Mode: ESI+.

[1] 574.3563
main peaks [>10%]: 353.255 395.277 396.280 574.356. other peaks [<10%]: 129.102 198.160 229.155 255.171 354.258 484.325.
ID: No confident match or formula. Retention time: 108 s.

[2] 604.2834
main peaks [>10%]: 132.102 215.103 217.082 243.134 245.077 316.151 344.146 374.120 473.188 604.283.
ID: Likely formula C25H41N5O12 ([M+H]+, ion C25H42N5O12+). Class: Carboxylic acids and derivatives. Confidence 1.00. Retention time: 117 s.
Assigned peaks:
- 132.102: C6H14NO2+
- 215.103: C9H15N2O4+
- 217.082: C8H13N2O5+
- 243.134: C11H19N2O4+
- 245.077: C9H13N2O6+
- 316.151: C13H22N3O6+
- 344.146: C14H22N3O7+
- 374.120: C14H20N3O9+
- 473.188: C19H29N4O10+
- 604.283: C25H42N5O12+ (precursor)

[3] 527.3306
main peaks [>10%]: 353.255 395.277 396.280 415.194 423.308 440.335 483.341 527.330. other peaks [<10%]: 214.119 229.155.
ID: Not annotated. Retention time: 109 s.

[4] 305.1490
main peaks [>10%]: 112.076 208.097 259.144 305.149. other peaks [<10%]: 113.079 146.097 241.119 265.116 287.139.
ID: Likely formula C16H20N2O4 ([M+H]+, ion C16H21N2O4+). Class: Carboxylic acids and derivatives. Confidence 0.97. Retention time: 121 s.
Candidates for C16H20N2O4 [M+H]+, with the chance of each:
- CC(=O)N1CCCC1C(=O)NC(Cc1ccccc1)C(=O)O, p=23%
- CC(=O)NC(Cc1ccccc1)C(=O)N1CCCC1C(=O)O, p=4%
- not listed, p=73%
Assigned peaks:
- 112.076: C6H10NO+
- 208.097: C11H14NO3+
- 259.144: C15H19N2O2+
- 287.139: C16H19N2O3+
- 305.149: C16H21N2O4+ (precursor)

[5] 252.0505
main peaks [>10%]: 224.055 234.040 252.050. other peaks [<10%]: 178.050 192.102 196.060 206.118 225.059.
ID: Ion formula probably C11H10NO6+. Confidence 0.62. Retention time: 106 s.
Assigned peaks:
- 196.060: C9H10NO4+
- 224.055: C10H10NO5+
- 234.040: C11H8NO5+
- 252.050: C11H10NO6+ (precursor)

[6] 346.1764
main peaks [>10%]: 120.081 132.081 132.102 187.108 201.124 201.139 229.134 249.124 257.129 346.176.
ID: Ion formula probably C18H24N3O4+. Another ion of the same compound would help confirm this. Confidence 0.72. Retention time: 123 s.
Assigned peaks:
- 120.081: C8H10N+
- 132.081: C9H10N+
- 132.102: C6H14NO2+
- 187.108: C8H15N2O3+
- 201.124: C9H17N2O3+
- 201.139: C13H17N2+
- 229.134: C14H17N2O+
- 249.124: C13H17N2O3+
- 257.129: C15H17N2O2+
- 346.176: C18H24N3O4+ (precursor)

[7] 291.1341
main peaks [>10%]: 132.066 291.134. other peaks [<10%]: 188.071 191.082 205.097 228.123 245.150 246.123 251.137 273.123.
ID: Likely formula C15H18N2O4 ([M+H]+, ion C15H19N2O4+). Confidence 0.88. Retention time: 104 s.
Assigned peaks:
- 132.066: C5H10NO3+
- 188.071: C11H10NO2+
- 191.082: C10H11N2O2+
- 205.097: C11H13N2O2+
- 273.123: C15H17N2O3+
- 291.134: C15H19N2O4+ (precursor)

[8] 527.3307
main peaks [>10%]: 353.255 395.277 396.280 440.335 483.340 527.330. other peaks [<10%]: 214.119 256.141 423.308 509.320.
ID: Unknown. Retention time: 119 s.

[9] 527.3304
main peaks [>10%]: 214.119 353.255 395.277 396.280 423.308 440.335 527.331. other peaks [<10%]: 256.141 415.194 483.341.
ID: Not annotated. Retention time: 114 s.

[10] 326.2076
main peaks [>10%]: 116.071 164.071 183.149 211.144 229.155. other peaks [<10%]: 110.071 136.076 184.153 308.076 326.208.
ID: Likely formula C16H27N3O4 ([M+H]+, ion C16H28N3O4+). Confidence 0.95. Retention time: 108 s.
Candidates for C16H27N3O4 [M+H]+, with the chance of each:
- Pro-Ile-Pro, CCC(C)C(NC(=O)C1CCCN1)C(=O)N1CCCC1C(=O)O, p=47%
- Pro-Leu-Pro, CC(C)CC(NC(=O)C1CCCN1)C(=O)N1CCCC1C(=O)O, p=14%
- not listed, p=39%
Assigned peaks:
- 110.071: C5H8N3+
- 116.071: C5H10NO2+
- 136.076: C8H10NO+
- 164.071: C9H10NO2+
- 183.149: C10H19N2O+
- 211.144: C11H19N2O2+
- 229.155: C11H21N2O3+
- 326.208: C16H28N3O4+ (precursor)

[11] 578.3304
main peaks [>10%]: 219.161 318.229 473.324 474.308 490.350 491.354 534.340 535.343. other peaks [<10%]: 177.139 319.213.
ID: No confident match or formula. Retention time: 126 s.

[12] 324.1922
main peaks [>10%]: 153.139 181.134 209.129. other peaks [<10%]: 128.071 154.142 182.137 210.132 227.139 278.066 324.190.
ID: Likely formula C16H25N3O4 ([M+H]+, ion C16H26N3O4+). Class: Carboxylic acids and derivatives. Confidence 0.98. Retention time: 117 s.
Assigned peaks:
- 128.071: C6H10NO2+
- 153.139: C9H17N2+
- 181.134: C10H17N2O+
- 209.129: C11H17N2O2+
- 227.139: C11H19N2O3+
- 324.190: C16H26N3O4+ (precursor)

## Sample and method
Source: Kitasatospora sp. OK780
Acquired on: Q Exactive
Preparation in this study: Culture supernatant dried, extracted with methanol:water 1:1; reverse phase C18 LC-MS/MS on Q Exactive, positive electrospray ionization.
Strain: Kitasatospora sp. OK780
Extract: methanol-water (1:1)
Medium: R2A
Method: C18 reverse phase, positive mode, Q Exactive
Material: culture supernatant
Study: Populus trees 153 microbial isolates
